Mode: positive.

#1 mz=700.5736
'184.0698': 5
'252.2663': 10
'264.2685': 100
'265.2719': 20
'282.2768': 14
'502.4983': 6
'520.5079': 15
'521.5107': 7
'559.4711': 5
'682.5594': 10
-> Fragments are those of a hexosylceramide. Mass fits HexCer 18:1;O2/16:0, C40H77NO8, as [M+H]+. Retention time: 10.4 min.
Annotated peaks: 252.2663 = C17H34N+ | 282.2768 = C18H36NO+ | 520.5079 = C34H66NO2+ (loss of C6H12O6) | 682.5594 = C40H76NO7+ (loss of H2O)

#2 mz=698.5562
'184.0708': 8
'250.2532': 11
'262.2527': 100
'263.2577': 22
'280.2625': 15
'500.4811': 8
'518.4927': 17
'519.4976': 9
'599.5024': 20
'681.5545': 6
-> C40H76NO8+; most likely C40H75NO8 as [M+H]+. No structure assigned. Class: Sphingolipids. Retention time: 10.2 min.
Annotated peaks: 262.2527 = C18H32N+ | 280.2625 = C18H34NO+ | 500.4811 = C34H62NO+ (loss of C6H14O7) | 518.4927 = C34H64NO2+ (loss of C6H12O6) | 599.5024 = C39H67O4+ (loss of CH9NO4)

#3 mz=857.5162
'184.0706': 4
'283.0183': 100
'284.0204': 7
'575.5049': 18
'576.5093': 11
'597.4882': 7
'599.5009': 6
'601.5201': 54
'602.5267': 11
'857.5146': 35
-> C43H79NaO13P+; most likely C43H79O13P as [M+Na]+. No structure assigned. Class: Glycerophospholipids. Retention time: 10.3 min.
Annotated peaks: 576.5093 = C37H68O4+• | 597.4882 = C34H71NaO4P+ | 599.5009 = C39H67O4+ | 857.5146 = precursor

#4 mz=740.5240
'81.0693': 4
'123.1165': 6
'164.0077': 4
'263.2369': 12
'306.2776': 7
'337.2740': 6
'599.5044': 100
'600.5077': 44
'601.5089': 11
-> phosphatidylethanolamine; PE 36:4; C41H74NO8P; [M+H]+. Retention time: 11.4 min.
Annotated peaks: 81.0693 = C6H9+ | 123.1165 = C9H15+ | 306.2776 = C20H36NO+

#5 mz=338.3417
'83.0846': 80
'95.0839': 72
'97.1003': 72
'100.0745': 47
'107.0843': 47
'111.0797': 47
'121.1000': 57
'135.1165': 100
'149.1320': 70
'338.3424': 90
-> C22H43NO, seen as [M+H]+: FA 22:1 amide. Class: fatty acid amide. Retention time: 9.7 min.
Annotated peaks: 83.0846 = C6H11+ | 95.0839 = C7H11+ | 97.1003 = C7H13+ | 100.0745 = C5H10NO+ | 107.0843 = C8H11+ | 111.0797 = C7H11O+ | 121.1000 = C9H13+ | 135.1165 = C10H15+ | 149.1320 = C11H17+ (loss of C11H27NO) | 338.3424 = precursor

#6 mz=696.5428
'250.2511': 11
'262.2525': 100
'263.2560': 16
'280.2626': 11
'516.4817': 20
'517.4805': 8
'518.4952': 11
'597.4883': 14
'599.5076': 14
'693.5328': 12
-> C40H74NO8+; most likely C40H73NO8 as [M+H]+. No structure assigned. Class: Sphingolipids. Retention time: 10.0 min.
Annotated peaks: 250.2511 = C17H32N+ | 262.2525 = C18H32N+ | 280.2626 = C18H34NO+ | 516.4817 = C35H64O2+• | 517.4805 = C31H65O5+ (loss of C9H9NO3)

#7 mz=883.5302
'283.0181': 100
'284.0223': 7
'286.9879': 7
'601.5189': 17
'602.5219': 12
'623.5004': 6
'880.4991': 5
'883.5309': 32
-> C45H81NaO13P+; most likely C45H81O13P as [M+Na]+. No structure assigned. Class: Glycerophospholipids. Retention time: 10.0 min.

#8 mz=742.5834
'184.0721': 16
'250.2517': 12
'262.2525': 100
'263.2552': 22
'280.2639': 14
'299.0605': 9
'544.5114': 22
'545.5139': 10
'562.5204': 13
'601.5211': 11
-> C42H80NO9+; most likely C42H79NO9 as [M+H]+. No structure assigned. Class: Sphingolipids. Retention time: 10.5 min.
Annotated peaks: 184.0721 = C9H12O4+• | 250.2517 = C17H32N+ | 262.2525 = C18H32N+

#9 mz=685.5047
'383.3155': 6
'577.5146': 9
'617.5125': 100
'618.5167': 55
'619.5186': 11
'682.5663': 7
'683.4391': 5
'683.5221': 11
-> Unassigned. Retention time: 12.6 min.

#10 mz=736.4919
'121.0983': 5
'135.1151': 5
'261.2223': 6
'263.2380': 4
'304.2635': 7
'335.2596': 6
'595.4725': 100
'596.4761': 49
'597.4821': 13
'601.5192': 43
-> phosphatidylethanolamine; PE 36:6; C41H70NO8P; [M+H]+. Retention time: 9.7 min.
Annotated peaks: 135.1151 = C10H15+

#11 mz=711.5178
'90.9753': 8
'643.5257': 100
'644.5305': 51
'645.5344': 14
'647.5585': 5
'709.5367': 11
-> No confident match or formula. Retention time: 12.7 min.

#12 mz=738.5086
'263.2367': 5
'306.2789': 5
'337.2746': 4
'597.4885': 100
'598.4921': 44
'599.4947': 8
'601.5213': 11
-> Fragments are those of a phosphatidylethanolamine. Mass fits PE 36:5, C41H72NO8P, as [M+H]+. Retention time: 10.1 min.
Annotated peaks: 263.2367 = C18H31O+ | 306.2789 = C20H36NO+

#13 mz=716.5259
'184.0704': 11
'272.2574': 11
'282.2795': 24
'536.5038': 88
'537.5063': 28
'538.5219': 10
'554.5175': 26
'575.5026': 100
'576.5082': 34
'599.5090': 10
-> The ion is C39H75NO8P+. Class: Glycerophospholipids. Retention time: 10.1 min.
Annotated peaks: 184.0704 = C5H15NO4P+ | 272.2574 = C16H34NO2+ | 575.5026 = C37H67O4+ (loss of C2H8NO4P) | 599.5090 = C36H72O4P+ (loss of C3H3NO4)

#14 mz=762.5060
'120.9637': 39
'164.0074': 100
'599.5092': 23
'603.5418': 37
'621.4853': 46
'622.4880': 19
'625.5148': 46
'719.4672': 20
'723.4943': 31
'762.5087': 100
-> Lipid: PE 38:7 (C43H72NO8P, [M+H]+). Sum composition; the individual chains are not resolved. Retention time: 13.1 min.
Annotated peaks: 621.4853 = C41H65O4+ (loss of C2H8NO4P) | 625.5148 = C41H69O4+ (loss of C2H4NO4P) | 723.4943 = C41H72O8P+ (loss of C2HN) | 762.5087 = precursor

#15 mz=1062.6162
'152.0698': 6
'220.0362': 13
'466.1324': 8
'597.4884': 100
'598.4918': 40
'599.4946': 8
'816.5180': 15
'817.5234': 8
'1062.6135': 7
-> No annotation. Retention time: 9.5 min.

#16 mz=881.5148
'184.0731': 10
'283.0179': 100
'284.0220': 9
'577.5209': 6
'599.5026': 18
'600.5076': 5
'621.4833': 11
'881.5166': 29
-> C45H79NaO13P+; most likely C45H79O13P as [M+Na]+. No structure assigned. Class: Glycerophospholipids. Retention time: 8.8 min.
Annotated peaks: 599.5026 = C39H67O4+ | 881.5166 = precursor

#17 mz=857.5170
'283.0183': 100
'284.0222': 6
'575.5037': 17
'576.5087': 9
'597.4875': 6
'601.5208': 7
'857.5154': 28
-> C43H79NaO13P+; most likely C43H79O13P as [M+Na]+. No structure assigned. Class: Glycerophospholipids. Retention time: 9.7 min.

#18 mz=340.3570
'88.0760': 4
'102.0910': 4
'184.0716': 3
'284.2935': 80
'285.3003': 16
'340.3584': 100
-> Unassigned. Retention time: 9.9 min.

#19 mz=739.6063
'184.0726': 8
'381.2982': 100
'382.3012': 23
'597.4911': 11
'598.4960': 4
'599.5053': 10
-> The ion is C42H84NaO8+. Retention time: 9.2 min.
Annotated peaks: 381.2982 = C23H41O4+

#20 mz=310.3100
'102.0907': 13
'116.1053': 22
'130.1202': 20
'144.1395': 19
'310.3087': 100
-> The ion is C20H40NO+. Retention time: 9.5 min.
Annotated peaks: 102.0907 = C5H12NO+ | 116.1053 = C6H14NO+ (loss of C14H26) | 130.1202 = C7H16NO+ (loss of C13H24) | 310.3087 = precursor

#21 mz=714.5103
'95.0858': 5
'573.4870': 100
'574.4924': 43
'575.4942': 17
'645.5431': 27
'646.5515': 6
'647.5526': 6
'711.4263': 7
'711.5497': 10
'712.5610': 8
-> PE 34:3, C39H72NO8P, [M+H]+; phosphatidylethanolamine by its class-specific fragments. Retention time: 11.0 min.
Annotated peaks: 95.0858 = C7H11+ | 573.4870 = C37H65O4+ (loss of C2H8NO4P)

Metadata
Source given for the study: food metagenome
Instrument: maXis
Preparation in this study: Ethanol extraction of food; C18 reversed-phase UHPLC, Bruker maXis Impact QTOF, positive polarity LC-MS/MS.
Sample: method: C18 RP-UHPLC, positive mode, maXis Impact; extract: ethanol; material: MILKY_WAY_Bar
Dataset: GFOP - Food - Plate23 candy complex
Accession: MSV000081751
